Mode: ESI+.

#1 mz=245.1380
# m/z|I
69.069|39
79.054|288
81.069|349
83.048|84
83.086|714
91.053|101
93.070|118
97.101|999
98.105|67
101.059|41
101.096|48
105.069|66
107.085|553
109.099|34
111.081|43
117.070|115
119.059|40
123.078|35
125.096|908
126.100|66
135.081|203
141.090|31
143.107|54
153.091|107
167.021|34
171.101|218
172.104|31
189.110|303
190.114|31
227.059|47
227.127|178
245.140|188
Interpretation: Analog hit: Azelaic acid | O=C(O)CCCCCCCC(=O)O | [M+H]+ | delta +56.0262 | +C3H4O. 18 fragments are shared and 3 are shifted. So [M+H]+ of C12H20O5. Treat the relationship as a lead only. RT 3.4 min.
Fragment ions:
  245.140: precursor
  227.127: C12H19O4+ (loss of H2O)
  189.110: C9H17O4+ (loss of C3H4O)
  171.101: C9H15O3+ (loss of C3H6O2)
  153.091: C9H13O2+ (loss of C3H8O3)
  143.107: C8H15O2+
  141.090: C8H13O2+
  135.081: C9H11O+
  125.096: C8H13O+
  117.070: C9H9+
  111.081: C7H11O+
  107.085: C8H11+
  101.096: C6H13O+
  97.101: C7H13+
  93.070: C7H9+
  91.053: C7H7+
  83.086: C6H11+
  83.048: C5H7O+
  81.069: C6H9+
  79.054: C6H7+
  69.069: C5H9+

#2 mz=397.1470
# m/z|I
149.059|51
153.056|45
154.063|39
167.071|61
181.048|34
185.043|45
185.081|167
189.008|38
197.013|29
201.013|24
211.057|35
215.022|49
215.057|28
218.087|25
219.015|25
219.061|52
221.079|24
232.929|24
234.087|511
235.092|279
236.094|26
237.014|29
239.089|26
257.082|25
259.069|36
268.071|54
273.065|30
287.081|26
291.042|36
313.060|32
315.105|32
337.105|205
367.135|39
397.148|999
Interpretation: C17H26NaO9+; most likely C17H26O9 as [M+Na]+. No structure assigned. RT 2.4 min.
Candidates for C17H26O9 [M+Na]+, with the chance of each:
  Dihydrosyringin, COc1cc(CCCO)cc(OC)c1OC1OC(CO)C(O)C(O)C1O (0.18)
  none of these (0.82)
Fragment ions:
  397.148: precursor
  367.135: C16H24NaO8+ (loss of CH2O)
  257.082: C15H13O4+
  235.092: C11H16NaO4+
  219.061: C10H12NaO4+
  219.015: C7H7O8+
  215.057: C9H11O6+
  167.071: C9H11O3+
  153.056: C8H9O3+

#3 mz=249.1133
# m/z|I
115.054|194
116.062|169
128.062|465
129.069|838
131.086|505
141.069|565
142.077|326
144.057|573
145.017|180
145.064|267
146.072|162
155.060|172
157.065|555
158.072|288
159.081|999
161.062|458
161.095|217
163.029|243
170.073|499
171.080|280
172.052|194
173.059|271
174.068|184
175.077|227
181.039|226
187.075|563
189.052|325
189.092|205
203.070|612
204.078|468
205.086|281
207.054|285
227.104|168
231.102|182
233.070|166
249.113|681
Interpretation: Ion formula C14H17O4+; adduct and structure open. RT 3.1 min.
Fragment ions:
  249.113: precursor
  231.102: C14H15O3+ (loss of H2O)
  205.086: C12H13O3+ (loss of C2H4O)
  203.070: C12H11O3+ (loss of C2H6O)
  189.092: C12H13O2+ (loss of C2H4O2)
  187.075: C12H11O2+ (loss of C2H6O2)
  175.077: C11H11O2+ (loss of C3H6O2)
  173.059: C11H9O2+ (loss of C3H8O2)
  171.080: C12H11O+ (loss of C2H6O3)
  161.095: C11H13O+ (loss of C3H4O3)
  159.081: C11H11O+ (loss of C3H6O3)
  157.065: C11H9O+ (loss of C3H8O3)
  145.064: C10H9O+
  141.069: C11H9+
  131.086: C10H11+
  129.069: C10H9+
  115.054: C9H7+

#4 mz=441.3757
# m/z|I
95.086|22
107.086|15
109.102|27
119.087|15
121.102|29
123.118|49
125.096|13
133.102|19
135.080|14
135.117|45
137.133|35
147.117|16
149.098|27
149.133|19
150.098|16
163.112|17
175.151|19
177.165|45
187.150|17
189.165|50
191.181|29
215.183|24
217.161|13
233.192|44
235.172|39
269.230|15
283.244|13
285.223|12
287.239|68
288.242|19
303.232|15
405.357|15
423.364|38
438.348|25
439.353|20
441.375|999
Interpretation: [M+H]+ of C30H48O2. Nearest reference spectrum 11-oxo-alpha-amyrin, CC1CCC2(C)CCC3(C)C(=CC(=O)C4C5(C)CCC(O)C(C)(C)C5CCC43C)C2C1C; the fit is partial, so an isomer is as likely. Compound class: Lipids and lipid-like molecules > Prenol lipids. RT 8.9 min.
Fragment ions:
  441.375: precursor
  423.364: C30H47O+ (loss of H2O)
  287.239: C20H31O+
  269.230: C20H29+
  235.172: C15H23O2+
  233.192: C16H25O+
  191.181: C14H23+
  189.165: C14H21+
  187.150: C14H19+
  177.165: C13H21+
  163.112: C11H15O+
  149.133: C11H17+
  149.098: C10H13O+
  147.117: C11H15+
  137.133: C10H17+
  135.117: C10H15+
  135.080: C9H11O+
  133.102: C10H13+
  123.118: C9H15+
  121.102: C9H13+
  119.087: C9H11+
  109.102: C8H13+
  107.086: C8H11+
  95.086: C7H11+

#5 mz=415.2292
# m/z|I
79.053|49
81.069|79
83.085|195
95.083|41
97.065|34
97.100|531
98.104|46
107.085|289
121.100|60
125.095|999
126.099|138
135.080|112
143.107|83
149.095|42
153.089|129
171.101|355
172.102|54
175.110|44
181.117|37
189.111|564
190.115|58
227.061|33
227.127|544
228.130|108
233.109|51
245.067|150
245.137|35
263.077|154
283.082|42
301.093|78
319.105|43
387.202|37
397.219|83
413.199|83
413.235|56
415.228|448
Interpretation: Ion formula C21H35O8+; adduct and structure open. RT 4.9 min.
Fragment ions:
  415.228: precursor
  397.219: C21H33O7+ (loss of H2O)
  301.093: C13H17O8+
  263.077: C10H15O8+
  245.067: C10H13O7+
  227.127: C12H19O4+
  189.111: C9H17O4+
  171.101: C9H15O3+
  153.089: C9H13O2+
  149.095: C10H13O+
  143.107: C8H15O2+
  135.080: C9H11O+
  125.095: C8H13O+
  121.100: C9H13+
  107.085: C8H11+
  97.100: C7H13+
  83.085: C6H11+
  81.069: C6H9+
  79.053: C6H7+

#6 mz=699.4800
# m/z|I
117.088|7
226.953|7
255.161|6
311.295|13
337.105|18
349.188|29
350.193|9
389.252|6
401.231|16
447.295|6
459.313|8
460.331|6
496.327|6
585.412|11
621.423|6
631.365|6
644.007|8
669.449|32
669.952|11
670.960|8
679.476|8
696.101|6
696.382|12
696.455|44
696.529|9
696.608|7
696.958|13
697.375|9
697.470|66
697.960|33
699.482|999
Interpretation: Unknown. RT 8.9 min.

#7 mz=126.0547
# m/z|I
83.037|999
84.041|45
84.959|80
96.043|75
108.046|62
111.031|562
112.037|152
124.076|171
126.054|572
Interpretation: Ion formula C6H8NO2+; adduct and structure open. RT 0.4 min.
Fragment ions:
  126.054: precursor
  108.046: C6H6NO+ (loss of H2O)
  96.043: C5H6NO+ (loss of CH2O)

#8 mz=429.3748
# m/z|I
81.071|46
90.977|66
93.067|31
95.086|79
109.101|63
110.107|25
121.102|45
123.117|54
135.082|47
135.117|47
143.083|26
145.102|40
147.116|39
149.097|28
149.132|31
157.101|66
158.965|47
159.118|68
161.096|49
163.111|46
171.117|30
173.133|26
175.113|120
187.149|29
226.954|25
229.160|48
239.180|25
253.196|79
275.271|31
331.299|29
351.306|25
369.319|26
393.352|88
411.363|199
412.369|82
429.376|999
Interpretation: C29H49O2+; most likely C29H48O2 as [M+H]+. No structure assigned. Class: Steroids and steroid derivatives. RT 9.4 min.
Candidates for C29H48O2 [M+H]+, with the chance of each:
  CCC(CCC(C)C1CCC2C3C(=O)C=C4CC(O)CCC4(C)C3CCC12C)C(C)C (0.30)
  6alpha-hydroxystigmast-4-en-3-one, CCC(CCC(C)C1CCC2C3CC(O)C4=CC(=O)CCC4(C)C3CCC12C)C(C)C (0.17)
  CCC(CCC(C)C1CCC2C3C(C=O)=C4CC(O)CCC4(C)C3CCC12C)C(C)C (0.10)
  1alpha-Hydroxyvitamin D5, C=C1C(=CC=C2CCCC3(C)C2CCC3C(C)CCC(CC)C(C)C)CC(O)CC1O (0.06)
  none of these (0.37)
Fragment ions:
  429.376: precursor
  411.363: C29H47O+ (loss of H2O)
  393.352: C29H45+ (loss of 2 H2O)
  369.319: C26H41O+ (loss of C3H8O)
  351.306: C26H39+ (loss of C3H10O2)
  331.299: C23H39O+ (loss of C6H10O)
  275.271: C20H35+
  229.160: C16H21O+
  187.149: C14H19+
  175.113: C12H15O+
  173.133: C13H17+
  171.117: C13H15+
  163.111: C11H15O+
  161.096: C11H13O+
  159.118: C12H15+
  157.101: C12H13+
  149.132: C11H17+
  149.097: C10H13O+
  147.116: C11H15+
  145.102: C11H13+
  135.117: C10H15+
  135.082: C9H11O+
  123.117: C9H15+
  121.102: C9H13+
  109.101: C8H13+
  95.086: C7H11+
  81.071: C6H9+

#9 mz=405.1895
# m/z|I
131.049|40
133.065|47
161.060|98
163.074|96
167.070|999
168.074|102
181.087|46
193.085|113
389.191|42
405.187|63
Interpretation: Ion formula C22H29O7+; adduct and structure open. RT 3.5 min.
Fragment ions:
  405.187: precursor
  193.085: C11H13O3+
  181.087: C10H13O3+
  167.070: C9H11O3+
  163.074: C10H11O2+
  161.060: C10H9O2+
  133.065: C9H9O+

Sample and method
Source: Homo sapiens
Mass spectrometer: impact
Study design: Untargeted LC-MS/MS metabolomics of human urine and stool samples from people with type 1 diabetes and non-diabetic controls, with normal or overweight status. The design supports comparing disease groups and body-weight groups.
Sample metadata: method: C18 RP-UHPLC, positive mode, Bruker Maxis Impact
Project: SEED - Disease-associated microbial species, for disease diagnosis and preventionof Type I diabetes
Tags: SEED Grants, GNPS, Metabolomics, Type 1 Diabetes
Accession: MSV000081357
